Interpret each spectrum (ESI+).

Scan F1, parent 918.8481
549.4804 [10]; 577.5157 [248]; 578.5150 [17] (C36H68NO4+); 579.5254 [14]; 591.5306 [11]; 605.5489 [66] (C39H73O4+); 617.5474 [67]; 618.5513 [11]; 619.5647 [246] (C40H75O4+); 621.5775 [9]; 631.5677 [8]; 644.5640 [12]; 645.5772 [173]; 647.5919 [20]; 858.7056 [9]; 900.7644 [10]; 918.8452 [999] (C58H112NO6+ precursor)
Identity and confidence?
[M+NH4]+ of TG 55:2, C58H108O6 (rule-based lipid annotation). RT 11.0 min.

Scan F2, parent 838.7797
184.0731 [36]; 521.2555 [54]; 523.4710 [31] (C33H63O4+); 537.4918 [174] (C34H65O4+); 551.5015 [225] (C35H67O4+); 565.5177 [463] (C36H69O4+); 565.5495 [61]; 579.5347 [125] (C37H71O4+); 626.9975 [20]; 761.5085 [169]; 773.5384 [154]; 779.6080 [23]; 780.5476 [19]; 791.5385 [41]; 791.5600 [64]; 803.5842 [31]; 838.7791 [999] (C52H104NO6+ precursor)
What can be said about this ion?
triacylglycerol; TG 49:0; C52H100O6; [M+NH4]+. RT 10.7 min.

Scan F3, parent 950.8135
313.2521 [14] (C22H33O+); 315.2697 [14] (C22H35O+); 339.2884 [17] (C21H39O3+); 575.5003 [24]; 599.5071 [8]; 601.5172 [139] (C39H69O4+); 603.5311 [107]; 625.5172 [8]; 627.5325 [9]; 629.5432 [16]; 649.5107 [7]; 651.5312 [250]; 653.5487 [128] (C43H73O4+); 677.5511 [27] (C45H73O4+); 915.7821 [12] (C61H103O5+ (H2O + NH3 lost)); 933.7877 [192] (C61H105O6+ (NH3 lost)); 950.8132 [999] (C61H108NO6+ precursor)
What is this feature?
[M+NH4]+ of TG 58:7, C61H104O6 (rule-based lipid annotation). RT 10.4 min.

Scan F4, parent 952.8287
265.2523 [17] (C18H33O+); 287.2350 [13]; 313.2554 [14]; 339.2887 [16] (C21H39O3+); 577.5157 [26]; 601.5154 [41]; 603.5306 [121]; 605.5477 [116]; 625.5167 [33] (C41H69O4+); 627.5334 [21] (C41H71O4+); 629.5480 [37] (C41H73O4+); 631.5644 [146] (C41H75O4+); 651.5323 [100] (C43H71O4+); 653.5476 [120] (C43H73O4+); 655.5666 [20] (C43H75O4+); 679.5644 [15] (C45H75O4+); 935.8040 [121] (C61H107O6+ (NH3 lost)); 952.8303 [999] (C61H110NO6+ precursor)
What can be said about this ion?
[M+NH4]+ of TG 58:6, C61H106O6 (rule-based lipid annotation). RT 10.6 min.

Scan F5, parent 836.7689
537.4860 [368] (C34H65O4+); 549.4874 [57] (C35H65O4+); 551.5005 [120]; 563.4999 [552]; 565.5152 [54]; 577.5162 [367]; 591.5303 [27]; 819.7427 [17]; 836.7674 [999] (C52H102NO6+ precursor)
Which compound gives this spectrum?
[M+NH4]+ of TG 49:1, C52H98O6 (rule-based lipid annotation). RT 10.5 min.

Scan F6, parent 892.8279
323.1007 [15]; 523.4713 [11] (C33H63O4+); 551.4989 [82]; 565.5032 [14]; 575.3801 [28]; 577.5187 [23] (C37H69O4+); 579.5349 [113] (C37H71O4+); 591.5360 [121] (C38H71O4+); 593.5521 [59] (C38H73O4+); 605.5494 [70] (C39H73O4+); 607.5574 [15]; 619.5641 [266] (C40H75O4+); 621.5826 [46] (C40H77O4+); 827.6505 [56]; 841.7535 [14]; 857.7125 [78]; 875.7458 [35]; 892.8265 [999] (C56H110NO6+ precursor)
Identity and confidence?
Level 3: TG 53:1 | C56H106O6 | [M+NH4]+. RT 11.0 min.

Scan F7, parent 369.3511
81.0720 [79]; 95.0871 [93]; 109.1023 [93] (C8H13+); 119.0858 [88] (C9H11+); 121.1015 [73] (C9H13+); 133.1015 [101] (C10H13+); 135.1172 [173] (C10H15+); 147.1170 [325] (C11H15+); 149.1325 [117] (C11H17+); 161.1325 [317] (C12H17+); 175.1480 [135] (C13H19+); 189.1631 [71] (C14H21+); 215.1791 [97] (C16H23+); 243.2105 [99] (C18H27+); 257.2255 [74] (C19H29+); 259.2412 [86] (C19H31+); 287.2723 [70] (C21H35+ (C6H10 lost)); 369.3513 [999] (C27H45+ precursor)
Annotation?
Ion formula C27H45+; adduct and structure open. Class: Steroids and steroid derivatives. Confidence 1.00. RT 10.6 min.

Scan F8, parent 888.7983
264.2685 [80] (C18H34N+); 575.5019 [118] (C37H67O4+); 577.5185 [82] (C37H69O4+); 578.5157 [36] (C36H68NO4+); 589.5165 [239] (C38H69O4+); 591.5323 [257] (C38H71O4+); 599.4996 [25]; 600.5052 [68]; 601.5181 [151] (C39H69O4+); 603.5311 [83]; 606.6162 [42] (C40H80NO2+); 614.6245 [79] (C42H80NO+); 615.5319 [127]; 617.5449 [31]; 870.8615 [386]; 871.7845 [38]; 882.7544 [505]; 888.7977 [999] (C56H106NO6+ precursor)
Identity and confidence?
Lipid: TG 53:3 (C56H102O6, [M+NH4]+). RT 10.6 min.

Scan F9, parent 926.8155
289.2527 [19] (C20H33O+); 297.2572 [19] (C22H33+); 313.2722 [19]; 315.2684 [46] (C22H35O+); 339.2886 [42] (C21H39O3+); 577.5168 [329] (C37H69O4+); 599.4998 [13]; 601.5170 [26] (C39H69O4+); 603.5325 [276] (C39H71O4+); 605.5460 [39]; 625.5161 [60]; 627.5320 [369]; 629.5460 [59]; 653.5477 [298] (C43H73O4+); 891.7785 [25] (C59H103O5+ (H2O + NH3 lost)); 909.7873 [272] (C59H105O6+ (NH3 lost)); 923.8713 [16]; 926.8131 [999] (C59H108NO6+ precursor)
Which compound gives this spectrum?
Lipid: TG 56:5 (C59H104O6, [M+NH4]+). RT 10.5 min.

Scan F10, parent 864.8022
551.5007 [123]; 563.5038 [57] (C36H67O4+); 565.5146 [175]; 577.5148 [195]; 579.5300 [63]; 591.5338 [441] (C38H71O4+); 605.5538 [23] (C39H73O4+); 619.5672 [19] (C40H75O4+); 862.0635 [22]; 864.7969 [999] (C54H106NO6+ precursor)
What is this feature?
Lipid: TG 51:1 (C54H102O6, [M+NH4]+). RT 10.7 min.

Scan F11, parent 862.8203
561.5203 [77]; 563.5392 [573] (C37H71O3+); 565.5538 [562] (C37H73O3+); 575.5025 [147]; 577.5117 [71]; 589.5549 [999] (C39H73O3+); 591.5633 [96]; 603.5237 [36]; 617.5948 [49]; 845.7991 [146] (C55H105O5+ (NH3 lost)); 862.8177 [957] (C55H108NO5+ precursor)
What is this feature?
[M+NH4]+ of C55H104O5. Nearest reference: TG O-52:2; the fit is partial. Compound class: ether triacylglycerol. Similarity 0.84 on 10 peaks. RT 11.0 min.

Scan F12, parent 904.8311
265.2522 [37]; 577.5167 [136] (C37H69O4+); 603.5325 [776] (C39H71O4+); 605.5477 [999]; 607.5620 [99]; 631.5639 [172] (C41H75O4+); 887.8030 [72] (C57H107O6+ (NH3 lost)); 901.9558 [37]; 904.8294 [699] (C57H110NO6+ precursor)
Which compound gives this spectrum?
Level 3: TG 54:2 | C57H106O6 | [M+NH4]+. RT 10.8 min.

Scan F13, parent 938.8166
577.5133 [52]; 591.5310 [172]; 599.4917 [31] (C38H65NO4+•); 615.5526 [17]; 617.5485 [109] (C40H73O4+); 623.4943 [37] (C40H65NO4+•); 625.5125 [27]; 627.5358 [25] (C41H71O4+); 634.6482 [37] (C42H84NO2+); 639.5350 [53] (C42H71O4+); 641.5469 [31]; 651.5344 [55] (C43H71O4+); 856.7402 [88] (C54H98NO6+ (C6H10 lost)); 920.8723 [32]; 921.7748 [36]; 921.8182 [34] (C60H107NO5+•); 931.7691 [167]; 938.8113 [999] (C60H108NO6+ precursor)
What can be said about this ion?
The ion is best explained as C60H108NO6+. RT 10.5 min.

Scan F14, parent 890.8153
577.5180 [214] (C37H69O4+); 589.5167 [77] (C38H69O4+); 591.5330 [584] (C38H71O4+); 593.5474 [54]; 603.5335 [274] (C39H71O4+); 605.5476 [34]; 617.5484 [229] (C40H73O4+); 873.7850 [20]; 890.8139 [999] (C56H108NO6+ precursor)
Which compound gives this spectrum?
triacylglycerol; TG 53:2; C56H104O6; [M+NH4]+. RT 10.8 min.

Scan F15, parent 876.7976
239.2362 [31]; 265.2516 [77] (C18H33O+); 339.2887 [39]; 575.5002 [213]; 577.5157 [977]; 578.3221 [45]; 578.5341 [167]; 578.7510 [77]; 578.8950 [51]; 579.0986 [46]; 579.2849 [40]; 579.5275 [134]; 603.5310 [999]; 604.5754 [95]; 605.5426 [53]; 859.7712 [134]; 874.0177 [49]; 876.7966 [441] (C55H106NO6+ precursor)
Identity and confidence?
Level 3: TG 52:2 | C55H102O6 | [M+NH4]+. Only the total of carbons and double bonds is known. RT 10.6 min.

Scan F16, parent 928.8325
289.2517 [24] (C20H33O+); 339.2901 [15] (C21H39O3+); 341.3046 [10]; 577.5159 [42]; 579.5330 [19] (C37H71O4+); 599.5018 [15] (C39H67O4+); 601.5168 [84] (C39H69O4+); 603.5324 [114] (C39H71O4+); 605.5481 [186] (C39H73O4+); 627.5316 [204]; 629.5480 [319] (C41H73O4+); 631.5623 [109]; 655.5639 [61] (C43H75O4+); 893.7916 [21]; 911.8020 [122]; 925.8764 [14]; 928.8289 [999] (C59H110NO6+ precursor)
Identity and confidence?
Lipid: TG 56:4 (C59H106O6, [M+NH4]+). RT 10.7 min.

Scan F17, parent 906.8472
551.5017 [18]; 577.5212 [69] (C37H69O4+); 579.5346 [29] (C37H71O4+); 605.5463 [499]; 607.5619 [295]; 633.5782 [127]; 635.5967 [23] (C41H79O4+); 906.8435 [999] (C57H112NO6+ precursor)
Best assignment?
Lipid: TG 54:1 (C57H108O6, [M+NH4]+). RT 11.1 min.

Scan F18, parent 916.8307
265.2520 [19] (C18H33O+); 575.5021 [63] (C37H67O4+); 577.5189 [152] (C37H69O4+); 579.5331 [146] (C37H71O4+); 591.5299 [17]; 601.5182 [23] (C39H69O4+); 603.5324 [269] (C39H71O4+); 605.5498 [171] (C39H73O4+); 615.5358 [32] (C40H71O4+); 617.5485 [411] (C40H73O4+); 619.5647 [86] (C40H75O4+); 629.5435 [19]; 634.6494 [36] (C42H84NO2+); 643.5648 [41] (C42H75O4+); 645.5795 [25] (C42H77O4+); 898.8909 [79]; 899.8068 [26] (C58H107O6+ (NH3 lost)); 916.8298 [999] (C58H110NO6+ precursor)
Identity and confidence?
Lipid: TG 55:3 (C58H106O6, [M+NH4]+). Sum composition; the individual chains are not resolved. RT 10.8 min.

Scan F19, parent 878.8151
265.2527 [40]; 551.5029 [58] (C35H67O4+); 577.5175 [923] (C37H69O4+); 579.5322 [930] (C37H71O4+); 603.6316 [32]; 605.5486 [999] (C39H73O4+); 861.7883 [57] (C55H105O6+ (NH3 lost)); 876.0246 [59]; 878.8141 [656] (C55H108NO6+ precursor)
What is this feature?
Level 3: TG 52:1 | C55H104O6 | [M+NH4]+. Sum composition; the individual chains are not resolved. RT 10.8 min.

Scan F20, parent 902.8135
265.2526 [59] (C18H33O+); 339.2894 [42] (C21H39O3+); 575.5018 [62] (C37H67O4+); 577.5176 [78] (C37H69O4+); 601.5169 [379] (C39H69O4+); 603.5324 [999] (C39H71O4+); 604.0033 [39]; 604.3572 [34]; 604.5748 [149]; 604.7947 [60]; 604.9420 [41]; 605.1525 [39]; 605.3429 [30]; 605.5461 [269]; 629.5489 [140] (C41H73O4+); 885.7883 [180] (C57H105O6+ (NH3 lost)); 899.9510 [40]; 902.8142 [438] (C57H108NO6+ precursor)
Identity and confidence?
triacylglycerol; TG 54:3; C57H104O6; [M+NH4]+. RT 10.6 min.

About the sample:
Organism listed for the study: Homo sapiens/Rattus norvegicus
Study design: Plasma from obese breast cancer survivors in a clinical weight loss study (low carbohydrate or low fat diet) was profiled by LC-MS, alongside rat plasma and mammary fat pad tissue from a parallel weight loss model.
Sample: method: QTOF positive mode
Title: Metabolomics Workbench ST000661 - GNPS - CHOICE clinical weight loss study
